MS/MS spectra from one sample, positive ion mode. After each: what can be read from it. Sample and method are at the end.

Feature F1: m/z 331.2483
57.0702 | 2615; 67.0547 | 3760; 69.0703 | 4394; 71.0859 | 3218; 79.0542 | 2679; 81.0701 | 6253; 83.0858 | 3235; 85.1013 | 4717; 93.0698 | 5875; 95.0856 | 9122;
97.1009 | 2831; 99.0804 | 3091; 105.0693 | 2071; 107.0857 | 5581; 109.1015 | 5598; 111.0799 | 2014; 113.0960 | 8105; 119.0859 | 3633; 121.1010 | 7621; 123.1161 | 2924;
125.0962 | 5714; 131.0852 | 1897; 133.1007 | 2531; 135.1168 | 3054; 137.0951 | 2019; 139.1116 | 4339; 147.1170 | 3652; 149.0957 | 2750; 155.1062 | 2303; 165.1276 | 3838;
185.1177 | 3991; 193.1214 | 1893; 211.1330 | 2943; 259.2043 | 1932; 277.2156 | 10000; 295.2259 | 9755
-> Likely formula C18H34O5 ([M+H]+, ion C18H35O5+). Estimated probability 0.94. tR 271 s.
Fragment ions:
- 57.0702: C4H9+
- 67.0547: C5H7+
- 69.0703: C5H9+
- 71.0859: C5H11+
- 79.0542: C6H7+
- 81.0701: C6H9+
- 83.0858: C6H11+
- 85.1013: C6H13+
- 93.0698: C7H9+
- 95.0856: C7H11+
- 97.1009: C7H13+
- 99.0804: C6H11O+
- 105.0693: C8H9+
- 107.0857: C8H11+
- 109.1015: C8H13+
- 111.0799: C7H11O+
- 113.0960: C7H13O+
- 119.0859: C9H11+
- 123.1161: C9H15+
- 131.0852: C10H11+
- 135.1168: C10H15+
- 137.0951: C9H13O+
- 139.1116: C9H15O+
- 147.1170: C11H15+
- 149.0957: C10H13O+
- 155.1062: C9H15O2+
- 165.1276: C11H17O+
- 185.1177: C10H17O3+
- 259.2043: C18H27O+ (H8O4 lost)
- 277.2156: C18H29O2+ (3 H2O lost)
- 295.2259: C18H31O3+ (2 H2O lost)

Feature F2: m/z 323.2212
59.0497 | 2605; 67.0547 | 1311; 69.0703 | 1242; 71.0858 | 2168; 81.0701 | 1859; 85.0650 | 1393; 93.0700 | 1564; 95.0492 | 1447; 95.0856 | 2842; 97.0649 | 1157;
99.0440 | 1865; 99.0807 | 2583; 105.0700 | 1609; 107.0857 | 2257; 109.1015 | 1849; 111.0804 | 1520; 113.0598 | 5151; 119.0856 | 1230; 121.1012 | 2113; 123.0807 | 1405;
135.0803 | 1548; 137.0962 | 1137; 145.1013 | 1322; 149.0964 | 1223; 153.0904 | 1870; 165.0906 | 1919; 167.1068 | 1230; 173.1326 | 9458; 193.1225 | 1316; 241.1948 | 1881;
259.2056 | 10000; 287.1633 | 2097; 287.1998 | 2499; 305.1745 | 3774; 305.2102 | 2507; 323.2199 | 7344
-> The ion is C19H31O4+. Estimated probability 0.99. tR 268 s.
Fragment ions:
- 59.0497: C3H7O+
- 67.0547: C5H7+
- 69.0703: C5H9+
- 71.0858: C5H11+
- 81.0701: C6H9+
- 85.0650: C5H9O+
- 93.0700: C7H9+
- 95.0492: C6H7O+
- 95.0856: C7H11+
- 97.0649: C6H9O+
- 99.0440: C5H7O2+
- 99.0807: C6H11O+
- 105.0700: C8H9+
- 107.0857: C8H11+
- 109.1015: C8H13+
- 111.0804: C7H11O+
- 113.0598: C6H9O2+
- 119.0856: C9H11+
- 135.0803: C9H11O+
- 137.0962: C9H13O+
- 145.1013: C11H13+
- 149.0964: C10H13O+
- 153.0904: C9H13O2+
- 165.0906: C10H13O2+
- 167.1068: C10H15O2+
- 173.1326: C13H17+
- 193.1225: C12H17O2+
- 241.1948: C18H25+ (CH6O4 lost)
- 259.2056: C18H27O+ (CH2O2 + H2O lost)
- 287.1998: C19H27O2+ (2 H2O lost)
- 305.2102: C19H29O3+ (H2O lost)
- 323.2199: C19H31O4+ precursor

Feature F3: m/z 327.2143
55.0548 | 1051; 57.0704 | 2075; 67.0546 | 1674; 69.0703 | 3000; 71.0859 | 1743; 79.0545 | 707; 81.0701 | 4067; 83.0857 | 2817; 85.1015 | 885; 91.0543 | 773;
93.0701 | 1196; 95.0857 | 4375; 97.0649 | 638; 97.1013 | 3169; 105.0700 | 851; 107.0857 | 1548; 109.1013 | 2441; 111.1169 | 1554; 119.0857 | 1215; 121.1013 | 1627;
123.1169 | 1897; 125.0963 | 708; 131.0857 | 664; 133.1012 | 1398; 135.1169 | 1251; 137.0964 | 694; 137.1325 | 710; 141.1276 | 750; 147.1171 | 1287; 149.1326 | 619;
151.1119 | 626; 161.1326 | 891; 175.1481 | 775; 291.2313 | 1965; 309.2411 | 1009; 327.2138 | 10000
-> Best ion formula, uncertain: C16H32NaO5+. Estimated probability 0.78. tR 314 s.
Fragment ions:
- 55.0548: C4H7+
- 57.0704: C4H9+
- 67.0546: C5H7+
- 69.0703: C5H9+
- 71.0859: C5H11+
- 79.0545: C6H7+
- 81.0701: C6H9+
- 83.0857: C6H11+
- 85.1015: C6H13+
- 91.0543: C7H7+
- 93.0701: C7H9+
- 95.0857: C7H11+
- 97.0649: C6H9O+
- 97.1013: C7H13+
- 105.0700: C8H9+
- 107.0857: C8H11+
- 109.1013: C8H13+
- 111.1169: C8H15+
- 119.0857: C9H11+
- 123.1169: C9H15+
- 131.0857: C10H11+
- 135.1169: C10H15+
- 137.0964: C9H13O+
- 137.1325: C10H17+
- 141.1276: C9H17O+
- 147.1171: C11H15+
- 149.1326: C11H17+
- 151.1119: C10H15O+
- 161.1326: C12H17+
- 175.1481: C13H19+
- 327.2138: C16H32NaO5+ precursor

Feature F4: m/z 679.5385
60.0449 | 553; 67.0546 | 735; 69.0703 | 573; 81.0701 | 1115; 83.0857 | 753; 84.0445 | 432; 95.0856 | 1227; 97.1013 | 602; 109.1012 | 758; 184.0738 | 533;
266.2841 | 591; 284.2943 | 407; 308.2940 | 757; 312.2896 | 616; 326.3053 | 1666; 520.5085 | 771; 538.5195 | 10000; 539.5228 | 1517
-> The ion is C36H76N2O7P+. Likely class: Organic phosphoric acids and derivatives. Estimated probability 0.93. tR 303 s.
Fragment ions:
- 60.0449: C2H6NO+
- 67.0546: C5H7+
- 69.0703: C5H9+
- 81.0701: C6H9+
- 83.0857: C6H11+
- 84.0445: C4H6NO+
- 95.0856: C7H11+
- 97.1013: C7H13+
- 109.1012: C8H13+
- 184.0738: C5H15NO4P+
- 266.2841: C18H36N+
- 284.2943: C18H38NO+
- 308.2940: C20H38NO+
- 312.2896: C19H38NO2+
- 326.3053: C20H40NO2+
- 520.5085: C34H66NO2+
- 538.5195: C34H68NO3+

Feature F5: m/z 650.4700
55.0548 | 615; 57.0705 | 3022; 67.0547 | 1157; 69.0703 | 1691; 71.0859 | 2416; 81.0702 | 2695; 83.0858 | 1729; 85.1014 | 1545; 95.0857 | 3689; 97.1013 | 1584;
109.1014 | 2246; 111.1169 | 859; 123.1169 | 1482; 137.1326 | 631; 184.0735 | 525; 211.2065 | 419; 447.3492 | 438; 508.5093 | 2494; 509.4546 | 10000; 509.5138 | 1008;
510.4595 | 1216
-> The ion is C34H69NO8P+. Likely class: Glycerophospholipids. Estimated probability 1.00. tR 334 s.
Fragment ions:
- 55.0548: C4H7+
- 57.0705: C4H9+
- 67.0547: C5H7+
- 69.0703: C5H9+
- 71.0859: C5H11+
- 81.0702: C6H9+
- 83.0858: C6H11+
- 85.1014: C6H13+
- 95.0857: C7H11+
- 97.1013: C7H13+
- 109.1014: C8H13+
- 111.1169: C8H15+
- 123.1169: C9H15+
- 137.1326: C10H17+
- 184.0735: C5H15NO4P+
- 211.2065: C14H27O+
- 508.5093: C33H66NO2+
- 509.4546: C32H61O4+

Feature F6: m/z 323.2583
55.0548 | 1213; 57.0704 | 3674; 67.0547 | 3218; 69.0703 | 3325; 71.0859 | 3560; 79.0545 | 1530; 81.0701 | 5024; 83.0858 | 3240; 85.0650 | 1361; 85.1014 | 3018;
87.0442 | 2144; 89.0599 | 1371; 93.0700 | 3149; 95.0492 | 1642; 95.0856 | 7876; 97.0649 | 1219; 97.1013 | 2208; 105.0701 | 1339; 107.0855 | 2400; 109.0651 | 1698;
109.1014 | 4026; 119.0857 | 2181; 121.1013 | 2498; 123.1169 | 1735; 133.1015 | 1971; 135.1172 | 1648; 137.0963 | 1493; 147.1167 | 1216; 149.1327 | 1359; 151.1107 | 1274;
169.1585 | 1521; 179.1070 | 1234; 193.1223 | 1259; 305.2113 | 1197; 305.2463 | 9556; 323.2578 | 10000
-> Level 3: related to FA 18:2;O, with +C2H2 (+26.0157 Da). So [M+H]+ of C20H34O3. Suggests C2H2 more (two carbons and a double bond). The link is tentative. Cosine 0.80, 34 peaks. tR 317 s.
Fragment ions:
- 55.0548: C4H7+
- 57.0704: C4H9+
- 67.0547: C5H7+
- 69.0703: C5H9+
- 71.0859: C5H11+
- 79.0545: C6H7+
- 81.0701: C6H9+
- 83.0858: C6H11+
- 85.0650: C5H9O+
- 85.1014: C6H13+
- 93.0700: C7H9+
- 95.0492: C6H7O+
- 95.0856: C7H11+
- 97.0649: C6H9O+
- 97.1013: C7H13+
- 105.0701: C8H9+
- 107.0855: C8H11+
- 109.0651: C7H9O+
- 109.1014: C8H13+
- 119.0857: C9H11+
- 123.1169: C9H15+
- 135.1172: C10H15+
- 137.0963: C9H13O+
- 147.1167: C11H15+
- 149.1327: C11H17+
- 305.2463: C20H33O2+ (H2O lost)
- 323.2578: C20H35O3+ precursor

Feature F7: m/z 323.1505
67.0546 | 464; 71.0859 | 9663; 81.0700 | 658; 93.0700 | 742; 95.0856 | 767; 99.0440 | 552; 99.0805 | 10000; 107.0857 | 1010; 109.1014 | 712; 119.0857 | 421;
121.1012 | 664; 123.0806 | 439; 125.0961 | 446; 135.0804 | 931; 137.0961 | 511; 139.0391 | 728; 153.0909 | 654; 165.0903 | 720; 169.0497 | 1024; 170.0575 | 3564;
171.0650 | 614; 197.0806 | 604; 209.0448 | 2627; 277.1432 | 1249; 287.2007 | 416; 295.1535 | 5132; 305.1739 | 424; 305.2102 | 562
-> The ion is C17H23O6+. Estimated probability 0.97. tR 277 s.
Fragment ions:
- 67.0546: C5H7+
- 71.0859: C5H11+
- 81.0700: C6H9+
- 93.0700: C7H9+
- 95.0856: C7H11+
- 99.0440: C5H7O2+
- 99.0805: C6H11O+
- 107.0857: C8H11+
- 109.1014: C8H13+
- 119.0857: C9H11+
- 135.0804: C9H11O+
- 137.0961: C9H13O+
- 139.0391: C7H7O3+
- 153.0909: C9H13O2+
- 165.0903: C10H13O2+
- 169.0497: C8H9O4+
- 170.0575: C8H10O4+•
- 171.0650: C8H11O4+
- 197.0806: C10H13O4+
- 209.0448: C10H9O5+
- 277.1432: C16H21O4+ (CH2O2 lost)
- 295.1535: C16H23O5+ (CO lost)

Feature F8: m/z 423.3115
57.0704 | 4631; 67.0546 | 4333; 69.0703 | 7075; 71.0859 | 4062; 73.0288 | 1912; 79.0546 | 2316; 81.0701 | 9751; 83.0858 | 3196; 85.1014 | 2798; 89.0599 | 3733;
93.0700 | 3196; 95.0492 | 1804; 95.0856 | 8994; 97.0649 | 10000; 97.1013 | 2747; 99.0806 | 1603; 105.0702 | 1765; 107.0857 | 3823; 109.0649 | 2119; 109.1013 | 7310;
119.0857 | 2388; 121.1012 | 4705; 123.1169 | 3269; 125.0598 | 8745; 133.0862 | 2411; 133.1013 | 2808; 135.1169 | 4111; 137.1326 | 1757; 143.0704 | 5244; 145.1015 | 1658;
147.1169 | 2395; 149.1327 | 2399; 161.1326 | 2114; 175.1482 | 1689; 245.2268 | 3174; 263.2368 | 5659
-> Likely formula C25H42O5 ([M+H]+, ion C25H43O5+). Estimated probability 0.80. tR 322 s.
Fragment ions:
- 57.0704: C4H9+
- 67.0546: C5H7+
- 69.0703: C5H9+
- 71.0859: C5H11+
- 73.0288: C3H5O2+
- 79.0546: C6H7+
- 81.0701: C6H9+
- 83.0858: C6H11+
- 85.1014: C6H13+
- 93.0700: C7H9+
- 95.0492: C6H7O+
- 95.0856: C7H11+
- 97.0649: C6H9O+
- 97.1013: C7H13+
- 99.0806: C6H11O+
- 105.0702: C8H9+
- 107.0857: C8H11+
- 109.0649: C7H9O+
- 109.1013: C8H13+
- 119.0857: C9H11+
- 123.1169: C9H15+
- 125.0598: C7H9O2+
- 135.1169: C10H15+
- 137.1326: C10H17+
- 143.0704: C7H11O3+
- 145.1015: C11H13+
- 147.1169: C11H15+
- 149.1327: C11H17+
- 161.1326: C12H17+
- 175.1482: C13H19+
- 245.2268: C18H29+
- 263.2368: C18H31O+

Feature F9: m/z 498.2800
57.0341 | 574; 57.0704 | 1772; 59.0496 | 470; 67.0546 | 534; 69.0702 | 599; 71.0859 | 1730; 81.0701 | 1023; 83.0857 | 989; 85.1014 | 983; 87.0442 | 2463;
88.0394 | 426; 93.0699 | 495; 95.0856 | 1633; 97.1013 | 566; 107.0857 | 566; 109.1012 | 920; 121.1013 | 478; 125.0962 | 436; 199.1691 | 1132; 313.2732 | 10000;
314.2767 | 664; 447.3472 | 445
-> The ion is C22H45NO9P+. Likely class: Glycerophospholipids. Estimated probability 1.00. tR 301 s.
Fragment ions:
- 57.0341: C3H5O+
- 57.0704: C4H9+
- 59.0496: C3H7O+
- 67.0546: C5H7+
- 69.0702: C5H9+
- 71.0859: C5H11+
- 81.0701: C6H9+
- 83.0857: C6H11+
- 85.1014: C6H13+
- 87.0442: C4H7O2+
- 88.0394: C3H6NO2+
- 93.0699: C7H9+
- 95.0856: C7H11+
- 97.1013: C7H13+
- 107.0857: C8H11+
- 109.1012: C8H13+
- 199.1691: C12H23O2+
- 313.2732: C19H37O3+

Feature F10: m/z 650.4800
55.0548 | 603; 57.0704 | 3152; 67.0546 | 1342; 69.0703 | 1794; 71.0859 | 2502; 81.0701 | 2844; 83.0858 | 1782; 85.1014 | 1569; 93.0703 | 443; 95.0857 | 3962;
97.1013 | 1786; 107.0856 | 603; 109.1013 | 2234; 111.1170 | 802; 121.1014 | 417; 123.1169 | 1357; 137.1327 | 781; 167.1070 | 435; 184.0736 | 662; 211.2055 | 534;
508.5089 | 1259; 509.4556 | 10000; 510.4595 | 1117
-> The ion is C34H69NO8P+. Estimated probability 1.00. tR 323 s.
Fragment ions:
- 55.0548: C4H7+
- 57.0704: C4H9+
- 67.0546: C5H7+
- 69.0703: C5H9+
- 71.0859: C5H11+
- 81.0701: C6H9+
- 83.0858: C6H11+
- 85.1014: C6H13+
- 93.0703: C7H9+
- 95.0857: C7H11+
- 97.1013: C7H13+
- 107.0856: C8H11+
- 109.1013: C8H13+
- 111.1170: C8H15+
- 123.1169: C9H15+
- 137.1327: C10H17+
- 167.1070: C10H15O2+
- 184.0736: C5H15NO4P+
- 211.2055: C14H27O+
- 508.5089: C33H66NO2+
- 509.4556: C32H61O4+

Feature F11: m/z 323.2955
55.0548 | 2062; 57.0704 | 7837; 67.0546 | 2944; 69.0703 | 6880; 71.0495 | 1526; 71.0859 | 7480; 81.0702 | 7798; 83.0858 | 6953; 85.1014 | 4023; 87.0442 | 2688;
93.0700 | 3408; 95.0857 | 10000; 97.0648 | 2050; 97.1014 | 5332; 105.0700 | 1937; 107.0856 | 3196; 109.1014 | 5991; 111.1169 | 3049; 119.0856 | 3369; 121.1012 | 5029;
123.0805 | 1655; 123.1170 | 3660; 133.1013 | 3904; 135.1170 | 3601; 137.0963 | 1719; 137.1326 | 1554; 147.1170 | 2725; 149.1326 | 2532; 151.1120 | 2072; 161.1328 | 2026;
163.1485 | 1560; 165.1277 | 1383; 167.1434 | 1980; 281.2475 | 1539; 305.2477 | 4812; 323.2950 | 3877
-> The ion is C21H39O2+. Likely class: Fatty Acyls. Estimated probability 1.00. tR 331 s.
Fragment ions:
- 55.0548: C4H7+
- 57.0704: C4H9+
- 67.0546: C5H7+
- 69.0703: C5H9+
- 71.0495: C4H7O+
- 71.0859: C5H11+
- 81.0702: C6H9+
- 83.0858: C6H11+
- 85.1014: C6H13+
- 87.0442: C4H7O2+
- 93.0700: C7H9+
- 95.0857: C7H11+
- 97.0648: C6H9O+
- 97.1014: C7H13+
- 105.0700: C8H9+
- 107.0856: C8H11+
- 109.1014: C8H13+
- 111.1169: C8H15+
- 119.0856: C9H11+
- 123.1170: C9H15+
- 135.1170: C10H15+
- 137.0963: C9H13O+
- 137.1326: C10H17+
- 147.1170: C11H15+
- 149.1326: C11H17+
- 151.1120: C10H15O+
- 161.1328: C12H17+
- 163.1485: C12H19+
- 165.1277: C11H17O+
- 167.1434: C11H19O+
- 281.2475: C18H33O2+ (C3H6 lost)
- 323.2950: C21H39O2+ precursor

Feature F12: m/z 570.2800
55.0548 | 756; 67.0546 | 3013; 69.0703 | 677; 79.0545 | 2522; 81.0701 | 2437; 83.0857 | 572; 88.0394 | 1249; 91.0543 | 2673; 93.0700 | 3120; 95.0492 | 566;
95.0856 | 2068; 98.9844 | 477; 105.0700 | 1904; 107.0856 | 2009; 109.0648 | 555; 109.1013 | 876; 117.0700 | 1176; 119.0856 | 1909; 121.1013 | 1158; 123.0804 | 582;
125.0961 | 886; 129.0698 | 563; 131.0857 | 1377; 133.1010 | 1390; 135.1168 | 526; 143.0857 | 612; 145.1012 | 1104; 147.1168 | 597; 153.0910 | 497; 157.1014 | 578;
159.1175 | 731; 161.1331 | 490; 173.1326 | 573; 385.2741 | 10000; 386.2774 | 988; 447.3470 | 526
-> Level 3: C28H44NO9P | [M+H]+ | LPS 22:6 or isomer. Class: lysophosphatidylserine. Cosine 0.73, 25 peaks. tR 297 s.
Fragment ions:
- 91.0543: C7H7+
- 93.0700: C7H9+
- 95.0856: C7H11+
- 98.9844: H4O4P+
- 105.0700: C8H9+
- 107.0856: C8H11+
- 109.1013: C8H13+
- 117.0700: C9H9+
- 119.0856: C9H11+
- 129.0698: C10H9+
- 131.0857: C10H11+
- 135.1168: C10H15+
- 143.0857: C11H11+
- 145.1012: C11H13+
- 147.1168: C11H15+
- 157.1014: C12H13+
- 159.1175: C12H15+
- 161.1331: C12H17+
- 173.1326: C13H17+

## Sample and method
Organism or sample type: Homo sapiens
Mass spectrometer: Q Exactive
Material: vagina
Extract: ethanol-water (9:1)
Clinical group: healthy
Method: C18 positive ESI, Q Exactive
Project: Amerindians UrbanizationGradient
MassIVE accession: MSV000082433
